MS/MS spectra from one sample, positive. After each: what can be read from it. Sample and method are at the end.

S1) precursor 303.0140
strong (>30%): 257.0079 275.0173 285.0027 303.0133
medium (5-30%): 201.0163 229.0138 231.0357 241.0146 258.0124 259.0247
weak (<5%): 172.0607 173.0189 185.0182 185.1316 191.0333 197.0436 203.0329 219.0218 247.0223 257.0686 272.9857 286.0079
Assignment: Level 3: C14H6O8 | [M+H]+ | Ellagic acid or isomer | O=c1oc2c(O)c(O)cc3c(=O)oc4c(O)c(O)cc1c4c23. (Phenylpropanoids and polyketides > Tannins). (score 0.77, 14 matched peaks). Eluted at 3.2 min.
Fragment ions: 203.0329 = C11H7O4+ (loss of C3O4); 247.0223 = C12H7O6+ (loss of C2O2); 259.0247 = C13H7O6+ (loss of CO2); 275.0173 = C13H7O7+ (loss of CO); 303.0133 = precursor

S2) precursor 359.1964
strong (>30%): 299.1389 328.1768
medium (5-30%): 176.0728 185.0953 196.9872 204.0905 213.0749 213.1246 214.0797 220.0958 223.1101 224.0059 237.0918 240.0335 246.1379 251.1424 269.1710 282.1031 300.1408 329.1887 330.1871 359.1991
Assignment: Likely formula C20H26N2O4 ([M+H]+, ion C20H27N2O4+). Likely class: Gelsemium alkaloids. (p = 0.98). Eluted at 3.8 min.
Ranked candidates for C20H26N2O4 [M+H]+: Gelsemicine, CCC1NC2CC3(C(=O)N(OC)c4cc(OC)ccc43)C3CC1C2CO3 (30%); CCC1(CO)NC2CC3(C(=O)N(OC)c4ccccc43)C3CC1C2CO3 (10%); CCC1(O)CNC2CC3(C(=O)N(OC)c4ccccc43)C3CC1C2CO3 (7%); other (53%)
Fragment ions: 185.0953 = C13H13O+ (loss of C7H14N2O3); 220.0958 = C12H14NO3+ (loss of C8H13NO); 251.1424 = C18H19O+ (loss of C2H8N2O3); 299.1389 = C17H19N2O3+ (loss of C3H8O); 328.1768 = C19H24N2O3+•; 359.1991 = precursor

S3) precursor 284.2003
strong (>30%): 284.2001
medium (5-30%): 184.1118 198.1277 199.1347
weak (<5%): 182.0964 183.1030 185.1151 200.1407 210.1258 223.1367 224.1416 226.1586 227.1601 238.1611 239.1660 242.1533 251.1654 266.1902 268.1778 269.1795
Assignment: Likely formula C19H25NO ([M+H]+, ion C19H26NO+). (p = 0.94). Eluted at 4.4 min.
Fragment ions: 182.0964 = C13H12N+ (loss of C6H14O); 184.1118 = C13H14N+ (loss of C6H12O); 198.1277 = C14H16N+ (loss of C5H10O); 199.1347 = C14H17N+•; 226.1586 = C16H20N+ (loss of C3H6O); 242.1533 = C16H20NO+ (loss of C3H6); 251.1654 = C18H21N+•; 266.1902 = C19H24N+ (loss of H2O); 284.2001 = precursor

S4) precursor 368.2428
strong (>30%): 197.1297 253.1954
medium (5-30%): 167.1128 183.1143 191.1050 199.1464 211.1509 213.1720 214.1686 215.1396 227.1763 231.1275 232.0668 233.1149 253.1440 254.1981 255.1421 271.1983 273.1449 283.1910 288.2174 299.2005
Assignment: The ion is C20H34NO5+. (p = 0.95). Eluted at 5.4 min.
Fragment ions: 253.1440 = C14H21O4+ (loss of C6H13NO); 253.1954 = C19H25+ (loss of CH9NO5); 283.1910 = C16H27O4+ (loss of C4H7NO); 288.2174 = C15H30NO4+ (loss of C5H4O)

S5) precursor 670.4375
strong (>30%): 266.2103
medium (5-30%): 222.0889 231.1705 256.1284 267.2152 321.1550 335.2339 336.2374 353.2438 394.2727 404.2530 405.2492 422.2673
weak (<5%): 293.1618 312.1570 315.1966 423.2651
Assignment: Likely formula C33H59N5O9 ([M+H]+, ion C33H60N5O9+). (p = 0.93). Eluted at 6.3 min.
Ranked candidates for C33H59N5O9 [M+H]+: Stephensiolide I, CCCCCCCCCCCC(=O)NC1C(=O)NC(CO)C(=O)NC(CO)C(=O)NC(C(C)C)C(=O)NC(C(C)CC)C(=O)OC1C (26%); other (74%)
Fragment ions: 231.1705 = C11H23N2O3+; 256.1284 = C11H18N3O4+; 266.2103 = C16H28NO2+; 315.1966 = C20H27O3+; 335.2339 = C19H31N2O3+; 353.2438 = C19H33N2O4+; 404.2530 = C22H34N3O4+; 422.2673 = C24H38O6+•

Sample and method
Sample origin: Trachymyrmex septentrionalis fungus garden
Mass spectrometer: maXis
This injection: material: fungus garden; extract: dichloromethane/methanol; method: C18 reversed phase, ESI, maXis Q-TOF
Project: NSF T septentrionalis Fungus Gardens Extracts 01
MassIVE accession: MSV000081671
